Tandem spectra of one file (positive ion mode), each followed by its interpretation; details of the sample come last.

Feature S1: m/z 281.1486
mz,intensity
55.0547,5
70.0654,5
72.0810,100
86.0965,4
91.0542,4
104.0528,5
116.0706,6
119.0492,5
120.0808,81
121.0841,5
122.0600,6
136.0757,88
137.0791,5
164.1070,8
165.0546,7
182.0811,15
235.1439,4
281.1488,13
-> Ion formula C14H21N2O4+; adduct and structure open. Class: Carboxylic acids and derivatives. Observed at 0.4 min.
Assigned peaks: 55.0547 C4H7+ | 70.0654 C4H8N+ | 72.0810 C4H10N+ | 86.0965 C5H12N+ | 91.0542 C7H7+ | 116.0706 C5H10NO2+ | 119.0492 C8H7O+ | 120.0808 C8H10N+ | 122.0600 C7H8NO+ | 136.0757 C8H10NO+ | 164.1070 C10H14NO+ | 165.0546 C9H9O3+ | 182.0811 C9H12NO3+ | 235.1439 C13H19N2O2+ | 281.1488 C14H21N2O4+ (precursor)

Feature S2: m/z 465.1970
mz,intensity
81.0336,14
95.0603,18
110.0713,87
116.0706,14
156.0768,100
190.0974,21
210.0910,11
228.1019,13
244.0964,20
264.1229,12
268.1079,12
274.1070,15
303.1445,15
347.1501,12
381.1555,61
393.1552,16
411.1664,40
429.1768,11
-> C21H29N4O8+; most likely C21H28N4O8 as [M+H]+. No structure assigned. Class: Carboxylic acids and derivatives. Observed at 0.4 min.
Assigned peaks: 81.0336 C5H5O+ | 95.0603 C5H7N2+ | 110.0713 C5H8N3+ | 116.0706 C5H10NO2+ | 156.0768 C6H10N3O2+ | 190.0974 C10H12N3O+ | 210.0910 C14H12NO+ | 228.1019 C14H14NO2+ | 244.0964 C14H14NO3+ | 264.1229 C14H18NO4+ | 268.1079 C15H14N3O2+ | 274.1070 C15H16NO4+ | 303.1445 C15H19N4O3+ | 411.1664 C21H23N4O5+ | 429.1768 C21H25N4O6+
Chance of each structure for C21H28N4O8 [M+H]+: O=C(O)C(Cc1cnc[nH]1)NC(=O)C(Cc1ccccc1)NCC(=O)C(O)C(O)C(O)CO (in silico): 0.13 | none of these: 0.87

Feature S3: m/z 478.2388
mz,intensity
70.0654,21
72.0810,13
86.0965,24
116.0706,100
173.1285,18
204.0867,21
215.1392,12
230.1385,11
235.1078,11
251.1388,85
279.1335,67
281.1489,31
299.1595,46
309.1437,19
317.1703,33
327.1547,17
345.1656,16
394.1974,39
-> C20H36N3O10+; most likely C20H35N3O10 as [M+H]+. No structure assigned. Class: Carboxylic acids and derivatives. Observed at 0.6 min.
Assigned peaks: 70.0654 C4H8N+ | 72.0810 C4H10N+ | 86.0965 C5H12N+ | 116.0706 C5H10NO2+ | 173.1285 C8H17N2O2+ | 204.0867 C8H14NO5+ | 215.1392 C10H19N2O3+ | 230.1385 C11H20NO4+ | 235.1078 C12H15N2O3+ | 251.1388 C13H19N2O3+ | 281.1489 C14H21N2O4+ | 299.1595 C14H23N2O5+ | 317.1703 C14H25N2O6+ | 327.1547 C15H23N2O6+ | 345.1656 C15H25N2O7+ | 394.1974 C19H28N3O6+
Chance of each structure for C20H35N3O10 [M+H]+: CC(C)C(NC(=O)C(NCC(=O)C(O)C(O)C(O)CO)C(C)O)C(=O)N1CCCC1C(=O)O (in silico): 0.09 | CC(C)C(NCC(=O)C(O)C(O)C(O)CO)C(=O)NC(C(=O)N1CCCC1C(=O)O)C(C)O (in silico): 0.03 | none of these: 0.88

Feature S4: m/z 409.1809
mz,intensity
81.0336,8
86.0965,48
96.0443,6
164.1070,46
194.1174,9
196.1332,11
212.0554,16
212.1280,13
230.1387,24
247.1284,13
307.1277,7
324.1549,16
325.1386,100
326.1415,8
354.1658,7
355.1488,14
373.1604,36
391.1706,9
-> C16H29N2O10+; most likely C16H28N2O10 as [M+H]+. No structure assigned. Class: Carboxylic acids and derivatives. Observed at 0.4 min.
Assigned peaks: 81.0336 C5H5O+ | 86.0965 C5H12N+ | 96.0443 C5H6NO+ | 164.1070 C10H14NO+ | 194.1174 C11H16NO2+ | 196.1332 C11H18NO2+ | 212.0554 C9H10NO5+ | 212.1280 C11H18NO3+ | 230.1387 C11H20NO4+ | 247.1284 C10H19N2O5+ | 307.1277 C15H19N2O5+ | 325.1386 C15H21N2O6+ | 355.1488 C16H23N2O7+ | 373.1604 C16H25N2O8+ | 391.1706 C16H27N2O9+
Chance of each structure for C16H28N2O10 [M+H]+: N-(1-deoxyfructos-1-yl)-isoleucyl-aspartate, CCC(C)C(NCC1(O)OCC(O)C(O)C1O)C(=O)NC(CC(=O)O)C(=O)O: 0.24 | CC(C)CC(NCC(=O)C(O)C(O)C(O)CO)C(=O)NC(CC(=O)O)C(=O)O (in silico): 0.04 | none of these: 0.72

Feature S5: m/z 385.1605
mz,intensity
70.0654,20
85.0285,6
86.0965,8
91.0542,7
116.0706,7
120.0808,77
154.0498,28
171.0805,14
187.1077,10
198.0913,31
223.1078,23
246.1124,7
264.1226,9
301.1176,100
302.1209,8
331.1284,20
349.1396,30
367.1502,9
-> C17H25N2O8+; most likely C17H24N2O8 as [M+H]+. No structure assigned. Class: Carboxylic acids and derivatives. Observed at 0.5 min.
Assigned peaks: 70.0654 C4H8N+ | 85.0285 C4H5O2+ | 86.0965 C5H12N+ | 91.0542 C7H7+ | 116.0706 C5H10NO2+ | 120.0808 C8H10N+ | 154.0498 C7H8NO3+ | 171.0805 C12H11O+ | 187.1077 C8H15N2O3+ | 198.0913 C13H12NO+ | 223.1078 C11H15N2O3+ | 246.1124 C14H16NO3+ | 264.1226 C14H18NO4+ | 301.1176 C16H17N2O4+ | 331.1284 C17H19N2O5+ | 349.1396 C17H21N2O6+ | 367.1502 C17H23N2O7+
Chance of each structure for C17H24N2O8 [M+H]+: O=C(O)CNC(=O)C(Cc1ccccc1)NCC(=O)C(O)C(O)C(O)CO (in silico): 0.09 | O=C(O)CNC(=O)C(Cc1ccccc1)NCC1(O)OC(CO)C(O)C1O (in silico): 0.06 | none of these: 0.85

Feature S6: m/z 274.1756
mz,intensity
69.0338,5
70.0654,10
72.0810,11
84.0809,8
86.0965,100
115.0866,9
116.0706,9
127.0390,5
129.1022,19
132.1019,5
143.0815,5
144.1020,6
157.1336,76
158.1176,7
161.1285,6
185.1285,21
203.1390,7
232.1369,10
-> C12H24N3O4+; most likely C12H23N3O4 as [M+H]+. No structure assigned. Class: Polypeptides. Observed at 0.5 min.
Assigned peaks: 69.0338 C4H5O+ | 70.0654 C4H8N+ | 72.0810 C4H10N+ | 84.0809 C5H10N+ | 86.0965 C5H12N+ | 115.0866 C5H11N2O+ | 116.0706 C5H10NO2+ | 127.0390 C6H7O3+ | 129.1022 C6H13N2O+ | 132.1019 C6H14NO2+ | 143.0815 C6H11N2O2+ | 144.1020 C7H14NO2+ | 157.1336 C8H17N2O+ | 158.1176 C8H16NO2+ | 161.1285 C7H17N2O2+ | 185.1285 C9H17N2O2+ | 203.1390 C9H19N2O3+
Chance of each structure for C12H23N3O4 [M+H]+: Ile-Ala-Ala, CCC(C)C(N)C(=O)NC(C)C(=O)NC(C)C(=O)O: 0.15 | Leu-Ala-Ala, CC(C)CC(N)C(=O)NC(C)C(=O)NC(C)C(=O)O: 0.11 | none of these: 0.74

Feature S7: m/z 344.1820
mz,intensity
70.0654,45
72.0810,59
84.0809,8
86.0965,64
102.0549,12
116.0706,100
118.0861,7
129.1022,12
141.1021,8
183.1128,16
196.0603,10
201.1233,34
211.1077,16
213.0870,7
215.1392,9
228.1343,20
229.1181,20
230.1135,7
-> C15H26N3O6+; most likely C15H25N3O6 as [M+H]+. No structure assigned. Class: Carboxylic acids and derivatives. Observed at 0.5 min.
Assigned peaks: 70.0654 C4H8N+ | 72.0810 C4H10N+ | 84.0809 C5H10N+ | 86.0965 C5H12N+ | 102.0549 C4H8NO2+ | 116.0706 C5H10NO2+ | 118.0861 C5H12NO2+ | 129.1022 C6H13N2O+ | 141.1021 C7H13N2O+ | 183.1128 C9H15N2O2+ | 196.0603 C9H10NO4+ | 201.1233 C9H17N2O3+ | 211.1077 C10H15N2O3+ | 213.0870 C9H13N2O4+ | 215.1392 C10H19N2O3+ | 228.1343 C10H18N3O3+ | 229.1181 C10H17N2O4+ | 230.1135 C9H16N3O4+
Chance of each structure for C15H25N3O6 [M+H]+: Val-Glu-Pro, CC(C)C(N)C(=O)NC(CCC(=O)O)C(=O)N1CCCC1C(=O)O: 0.38 | Glu-Val-Pro, CC(C)C(NC(=O)C(N)CCC(=O)O)C(=O)N1CCCC1C(=O)O: 0.11 | none of these: 0.51

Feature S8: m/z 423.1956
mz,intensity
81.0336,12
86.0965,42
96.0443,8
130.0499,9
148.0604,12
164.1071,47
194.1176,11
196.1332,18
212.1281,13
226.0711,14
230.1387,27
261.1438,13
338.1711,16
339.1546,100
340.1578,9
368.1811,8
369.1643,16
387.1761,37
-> C17H31N2O10+; most likely C17H30N2O10 as [M+H]+. No structure assigned. Class: Carboxylic acids and derivatives. Observed at 0.4 min.
Assigned peaks: 81.0336 C5H5O+ | 86.0965 C5H12N+ | 96.0443 C5H6NO+ | 130.0499 C5H8NO3+ | 148.0604 C5H10NO4+ | 164.1071 C10H14NO+ | 194.1176 C11H16NO2+ | 196.1332 C11H18NO2+ | 212.1281 C11H18NO3+ | 226.0711 C10H12NO5+ | 230.1387 C11H20NO4+ | 261.1438 C11H21N2O5+ | 339.1546 C16H23N2O6+ | 369.1643 C17H25N2O7+ | 387.1761 C17H27N2O8+
Chance of each structure for C17H30N2O10 [M+H]+: N-Fructosyl isoleucylglutamate, CCC(C)C(NCC1(O)OCC(O)C(O)C1O)C(=O)NC(CCC(=O)O)C(=O)O: 0.14 | CC(C)CC(NCC(=O)C(O)C(O)C(O)CO)C(=O)NC(CCC(=O)O)C(=O)O (in silico): 0.10 | none of these: 0.76

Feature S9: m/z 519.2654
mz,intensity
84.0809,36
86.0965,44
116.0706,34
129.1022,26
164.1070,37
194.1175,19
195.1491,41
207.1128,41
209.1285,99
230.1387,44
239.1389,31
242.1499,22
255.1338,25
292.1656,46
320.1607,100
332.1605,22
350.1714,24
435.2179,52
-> Ion formula C22H39N4O10+; adduct and structure open. Another ion of the same compound would help confirm this. Observed at 0.5 min.
Assigned peaks: 84.0809 C5H10N+ | 86.0965 C5H12N+ | 116.0706 C5H10NO2+ | 129.1022 C6H13N2O+ | 164.1070 C10H14NO+ | 194.1175 C11H16NO2+ | 195.1491 C11H19N2O+ | 207.1128 C11H15N2O2+ | 209.1285 C11H17N2O2+ | 230.1387 C11H20NO4+ | 239.1389 C12H19N2O3+ | 242.1499 C11H20N3O3+ | 255.1338 C12H19N2O4+ | 292.1656 C15H22N3O3+ | 320.1607 C18H24O5+• | 332.1605 C19H24O5+• | 350.1714 C19H26O6+•

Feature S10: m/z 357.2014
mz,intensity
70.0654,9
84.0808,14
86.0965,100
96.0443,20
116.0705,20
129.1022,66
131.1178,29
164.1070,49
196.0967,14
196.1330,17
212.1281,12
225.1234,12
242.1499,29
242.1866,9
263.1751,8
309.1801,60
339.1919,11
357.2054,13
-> Best ion formula, uncertain: C17H29N2O6+. Observed at 0.6 min.
Assigned peaks: 70.0654 C4H8N+ | 84.0808 C5H10N+ | 86.0965 C5H12N+ | 96.0443 C5H6NO+ | 116.0705 C5H10NO2+ | 129.1022 C6H13N2O+ | 131.1178 C6H15N2O+ | 164.1070 C10H14NO+ | 196.0967 C10H14NO3+ | 196.1330 C11H18NO2+ | 212.1281 C11H18NO3+ | 225.1234 C11H17N2O3+ | 263.1751 C15H23N2O2+ | 309.1801 C16H25N2O4+ | 339.1919 C17H27N2O5+ | 357.2054 C17H29N2O6+ (precursor)

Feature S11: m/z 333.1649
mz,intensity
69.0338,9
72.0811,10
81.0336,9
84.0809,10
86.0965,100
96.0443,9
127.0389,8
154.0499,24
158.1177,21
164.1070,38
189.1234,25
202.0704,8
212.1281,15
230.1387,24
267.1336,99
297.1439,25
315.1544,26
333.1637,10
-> Ion formula C14H25N2O7+; adduct and structure open. Class: Carboxylic acids and derivatives. Observed at 0.4 min.
Assigned peaks: 69.0338 C4H5O+ | 72.0811 C4H10N+ | 81.0336 C5H5O+ | 84.0809 C5H10N+ | 86.0965 C5H12N+ | 96.0443 C5H6NO+ | 127.0389 C6H7O3+ | 154.0499 C7H8NO3+ | 158.1177 C8H16NO2+ | 164.1070 C10H14NO+ | 189.1234 C8H17N2O3+ | 202.0704 C8H12NO5+ | 212.1281 C11H18NO3+ | 230.1387 C11H20NO4+ | 267.1336 C13H19N2O4+ | 297.1439 C14H21N2O5+ | 315.1544 C14H23N2O6+ | 333.1637 C14H25N2O7+ (precursor)

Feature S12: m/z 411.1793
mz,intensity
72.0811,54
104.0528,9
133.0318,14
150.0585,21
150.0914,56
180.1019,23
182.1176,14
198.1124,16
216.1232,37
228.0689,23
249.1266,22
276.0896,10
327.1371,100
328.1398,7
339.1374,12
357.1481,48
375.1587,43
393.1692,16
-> C16H31N2O8S+; most likely C16H30N2O8S as [M+H]+. No structure assigned. Class: Carboxylic acids and derivatives. Observed at 0.4 min.
Assigned peaks: 72.0811 C4H10N+ | 104.0528 C4H10NS+ | 133.0318 C5H9O2S+ | 150.0585 C5H12NO2S+ | 150.0914 C9H12NO+ | 180.1019 C10H14NO2+ | 182.1176 C10H16NO2+ | 198.1124 C10H16NO3+ | 216.1232 C10H18NO4+ | 249.1266 C10H21N2O3S+ | 276.0896 C11H18NO5S+ | 327.1371 C15H23N2O4S+ | 339.1374 C16H23N2O4S+ | 357.1481 C16H25N2O5S+ | 375.1587 C16H27N2O6S+ | 393.1692 C16H29N2O7S+
Chance of each structure for C16H30N2O8S [M+H]+: CSCCC(NC(=O)C(NCC(=O)C(O)C(O)C(O)CO)C(C)C)C(=O)O (in silico): 0.07 | CSCCC(NC(=O)C(NCC1(O)OCC(O)C(O)C1O)C(C)C)C(=O)O (in silico): 0.03 | none of these: 0.90

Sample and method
Source: Homo sapiens
MS platform: Q Exactive
Study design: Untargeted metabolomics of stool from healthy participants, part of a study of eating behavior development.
Run details: method: C18 RP-UHPLC, Q Exactive, positive mode; extract: ethanol-water (9:1); clinical group: healthy; material: stool
Study: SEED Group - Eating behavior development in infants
Keywords: Metabolomics
